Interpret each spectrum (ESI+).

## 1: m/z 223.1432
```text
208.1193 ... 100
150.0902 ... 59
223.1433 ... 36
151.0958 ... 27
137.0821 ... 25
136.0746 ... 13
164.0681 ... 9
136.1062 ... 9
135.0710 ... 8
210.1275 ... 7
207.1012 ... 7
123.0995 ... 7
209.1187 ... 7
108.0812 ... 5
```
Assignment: Ion formula C12H19N2O2+; adduct and structure open. Likely class: Benzene and substituted derivatives. RT 2.8 min.
Structure candidates for C12H19N2O2 [M]+, most likely first: Neostigmine, CN(C)C(=O)Oc1cccc([N+](C)(C)C)c1: 0.13 | not listed: 0.87
Fragment ions: 223.1433 = C12H19N2O2+ precursor | 150.0902 = C9H12NO+ loss of C3H7NO | 136.0746 = C8H10NO+ loss of C4H9NO | 108.0812 = C7H10N+

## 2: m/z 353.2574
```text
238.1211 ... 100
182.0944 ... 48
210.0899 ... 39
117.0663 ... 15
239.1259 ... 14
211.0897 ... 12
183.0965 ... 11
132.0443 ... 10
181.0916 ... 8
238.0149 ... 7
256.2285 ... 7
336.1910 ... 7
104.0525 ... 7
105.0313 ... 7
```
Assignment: Ion formula C23H33N2O+; adduct and structure open. Likely class: Benzene and substituted derivatives. RT 3.8 min.
Fragment ions: 238.1211 = C16H16NO+ | 210.0899 = C14H12NO+ | 182.0944 = C13H12N+ | 132.0443 = C8H6NO+ | 105.0313 = C7H5O+

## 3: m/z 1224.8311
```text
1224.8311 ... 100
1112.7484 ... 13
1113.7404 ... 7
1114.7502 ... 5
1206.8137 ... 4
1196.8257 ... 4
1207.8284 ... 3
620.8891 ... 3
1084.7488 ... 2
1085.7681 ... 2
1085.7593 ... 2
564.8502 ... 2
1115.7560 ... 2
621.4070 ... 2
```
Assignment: Likely formula C62H111N11O12 ([M+Na]+, ion C62H111N11NaO12+). RT 6.8 min.
Structure candidates for C62H111N11O12 [M+Na]+, most likely first: CC=CCC(C)C(O)C1C(=O)NC(CC)C(=O)N(C)CC(=O)N(C)C(CC(C)C)C(=O)NC(C(C)C)C(=O)N(C)C(CC(C)C)C(=O)NC(C)C(=O)N(C)CC(=O)N(C)C(CC(C)C)C(=O)N(C)C(CC(C)C)C(=O)N(C)C(C(C)C)C(=O)N1C: 0.07 | Isocyclosporin A, CC=CCC(C)C1OC(=O)C(C(C)C)N(C)C(=O)C(CC(C)C)N(C)C(=O)C(CC(C)C)N(C)C(=O)C(C)NC(=O)C(C)NC(=O)C(CC(C)C)N(C)C(=O)C(C(C)C)NC(=O)C(CC(C)C)N(C)C(=O)CN(C)C(=O)C(CC)NC(=O)C1NC: 0.06 | CC=CCC(C)C(O)C1C(=O)NC(CC)C(=O)N(C)CC(=O)N(C)C(C(C)CC)C(=O)NC(C(C)C)C(=O)N(C)C(CC(C)C)C(=O)NC(C)C(=O)NC(C)C(=O)N(C)C(CC(C)C)C(=O)N(C)C(CC(C)C)C(=O)N(C)C(C(C)C)C(=O)N1C: 0.04 | not listed: 0.83
Fragment ions: 1224.8311 = C62H111N11NaO12+ precursor | 1206.8137 = C62H109N11NaO11+ loss of H2O

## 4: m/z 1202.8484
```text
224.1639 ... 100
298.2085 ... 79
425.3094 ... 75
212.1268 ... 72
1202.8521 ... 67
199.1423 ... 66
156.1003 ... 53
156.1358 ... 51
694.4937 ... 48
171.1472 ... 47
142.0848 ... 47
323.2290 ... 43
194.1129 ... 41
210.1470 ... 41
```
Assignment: Likely formula C62H111N11O12 ([M+H]+, ion C62H112N11O12+). Likely class: Peptidomimetics. RT 6.8 min.
Fragment ions: 1202.8521 = C62H112N11O12+ precursor | 224.1639 = C13H22NO2+

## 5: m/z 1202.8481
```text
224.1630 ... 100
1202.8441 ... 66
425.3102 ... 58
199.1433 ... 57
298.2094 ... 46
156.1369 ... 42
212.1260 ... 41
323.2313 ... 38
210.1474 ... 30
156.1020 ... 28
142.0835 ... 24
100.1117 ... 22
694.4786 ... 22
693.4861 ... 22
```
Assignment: Likely formula C62H111N11O12 ([M+H]+, ion C62H112N11O12+). Likely class: Peptidomimetics. RT 6.8 min.
Fragment ions: 1202.8441 = C62H112N11O12+ precursor | 199.1433 = C10H19N2O2+ | 156.1369 = C9H18NO+ | 156.1020 = C8H14NO2+ | 100.1117 = C6H14N+

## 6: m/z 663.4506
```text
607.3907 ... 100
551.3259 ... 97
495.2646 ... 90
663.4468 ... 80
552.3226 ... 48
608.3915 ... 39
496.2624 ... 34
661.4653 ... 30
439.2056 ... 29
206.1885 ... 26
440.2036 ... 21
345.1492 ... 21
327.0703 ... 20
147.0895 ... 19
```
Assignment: Ion formula C42H64O4P+; adduct and structure open. RT 8.1 min.
Structure candidates for C42H63O4P [M+H]+, most likely first: Tris(2,4-di-tert-butylphenyl)phosphate, CC(C)(C)c1ccc(OP(=O)(Oc2ccc(C(C)(C)C)cc2C(C)(C)C)Oc2ccc(C(C)(C)C)cc2C(C)(C)C)c(C(C)(C)C)c1: 0.20 | tris(2,6-ditert-butylphenyl) phosphate, CC(C)(C)c1cccc(C(C)(C)C)c1OP(=O)(Oc1c(C(C)(C)C)cccc1C(C)(C)C)Oc1c(C(C)(C)C)cccc1C(C)(C)C: 0.04 | not listed: 0.76
Fragment ions: 663.4468 = C42H64O4P+ precursor | 607.3907 = C38H56O4P+ loss of C4H8 | 551.3259 = C34H48O4P+ | 495.2646 = C30H40O4P+ | 439.2056 = C26H32O4P+

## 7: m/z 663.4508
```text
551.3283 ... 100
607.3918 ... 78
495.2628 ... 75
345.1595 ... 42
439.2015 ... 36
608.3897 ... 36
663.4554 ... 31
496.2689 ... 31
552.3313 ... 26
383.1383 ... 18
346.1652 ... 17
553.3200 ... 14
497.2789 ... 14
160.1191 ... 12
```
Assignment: Ion formula C42H64O4P+; adduct and structure open. RT 8.1 min.
Structure candidates for C42H63O4P [M+H]+, most likely first: Tris(2,4-di-tert-butylphenyl)phosphate, CC(C)(C)c1ccc(OP(=O)(Oc2ccc(C(C)(C)C)cc2C(C)(C)C)Oc2ccc(C(C)(C)C)cc2C(C)(C)C)c(C(C)(C)C)c1: 0.31 | tris(2,6-ditert-butylphenyl) phosphate, CC(C)(C)c1cccc(C(C)(C)C)c1OP(=O)(Oc1c(C(C)(C)C)cccc1C(C)(C)C)Oc1c(C(C)(C)C)cccc1C(C)(C)C: 0.06 | CC(C)(C)c1cc(OP(=O)(Oc2ccc(C(C)(C)C)cc2C(C)(C)C)Oc2ccc(C(C)(C)C)cc2C(C)(C)C)cc(C(C)(C)C)c1: 0.04 | tris(2,5-ditert-butylphenyl) phosphate, CC(C)(C)c1ccc(C(C)(C)C)c(OP(=O)(Oc2cc(C(C)(C)C)ccc2C(C)(C)C)Oc2cc(C(C)(C)C)ccc2C(C)(C)C)c1: 0.03 | not listed: 0.56
Fragment ions: 663.4554 = C42H64O4P+ precursor | 607.3918 = C38H56O4P+ loss of C4H8 | 551.3283 = C34H48O4P+ | 497.2789 = C30H42O4P+ | 495.2628 = C30H40O4P+ | 439.2015 = C26H32O4P+ | 383.1383 = C22H24O4P+

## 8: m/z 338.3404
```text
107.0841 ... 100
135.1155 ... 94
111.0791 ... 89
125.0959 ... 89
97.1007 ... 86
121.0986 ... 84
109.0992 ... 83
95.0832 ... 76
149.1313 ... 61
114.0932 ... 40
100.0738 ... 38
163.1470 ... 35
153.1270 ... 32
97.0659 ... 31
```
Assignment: Ion formula C22H44NO+; adduct and structure open. RT 8.3 min.
Fragment ions: 163.1470 = C12H19+ | 153.1270 = C10H17O+ | 149.1313 = C11H17+ | 135.1155 = C10H15+ | 125.0959 = C8H13O+ | 111.0791 = C7H11O+ | 109.0992 = C8H13+ | 107.0841 = C8H11+ | 100.0738 = C5H10NO+ | 97.1007 = C7H13+ | 97.0659 = C6H9O+

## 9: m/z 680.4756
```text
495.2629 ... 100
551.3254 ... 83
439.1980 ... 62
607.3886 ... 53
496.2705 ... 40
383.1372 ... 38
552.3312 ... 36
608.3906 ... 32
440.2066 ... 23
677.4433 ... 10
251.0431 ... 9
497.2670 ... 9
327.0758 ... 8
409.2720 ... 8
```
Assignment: Ion formula C42H67NO4P+; adduct and structure open. Likely class: Organic phosphoric acids and derivatives. RT 8.4 min.
Fragment ions: 608.3906 = C37H55NO4P+ loss of C5H12 | 607.3886 = C38H56O4P+ loss of C4H11N | 551.3254 = C34H48O4P+ | 495.2629 = C30H40O4P+ | 439.1980 = C26H32O4P+ | 383.1372 = C22H24O4P+ | 251.0431 = C12H12O4P+

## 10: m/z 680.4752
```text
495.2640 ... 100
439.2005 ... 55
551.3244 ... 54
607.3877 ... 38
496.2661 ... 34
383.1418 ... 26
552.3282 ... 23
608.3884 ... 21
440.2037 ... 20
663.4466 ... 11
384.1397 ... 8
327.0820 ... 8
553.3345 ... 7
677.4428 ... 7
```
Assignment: Ion formula C42H67NO4P+; adduct and structure open. Likely class: Organic phosphoric acids and derivatives. RT 8.4 min.
Fragment ions: 663.4466 = C42H64O4P+ loss of NH3 | 608.3884 = C37H55NO4P+ loss of C5H12 | 607.3877 = C38H56O4P+ loss of C4H11N | 551.3244 = C34H48O4P+ | 495.2640 = C30H40O4P+ | 439.2005 = C26H32O4P+ | 383.1418 = C22H24O4P+

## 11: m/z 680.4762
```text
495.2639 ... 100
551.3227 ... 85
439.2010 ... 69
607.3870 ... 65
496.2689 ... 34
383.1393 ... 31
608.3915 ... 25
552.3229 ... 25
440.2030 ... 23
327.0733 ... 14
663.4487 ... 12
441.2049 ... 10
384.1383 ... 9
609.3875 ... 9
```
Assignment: Ion formula C42H67NO4P+; adduct and structure open. Likely class: Organic phosphoric acids and derivatives. RT 8.7 min.
Fragment ions: 663.4487 = C42H64O4P+ loss of NH3 | 607.3870 = C38H56O4P+ loss of C4H11N | 552.3229 = C33H47NO4P+ | 551.3227 = C34H48O4P+ | 495.2639 = C30H40O4P+ | 439.2010 = C26H32O4P+ | 384.1383 = C21H23NO4P+ | 383.1393 = C22H24O4P+ | 327.0733 = C18H16O4P+

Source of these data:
Acquired on: maXis
Extract: methanol
Run type: standard
Dose: 10 µM
Title: NIH Pharmacologically Active Library
MassIVE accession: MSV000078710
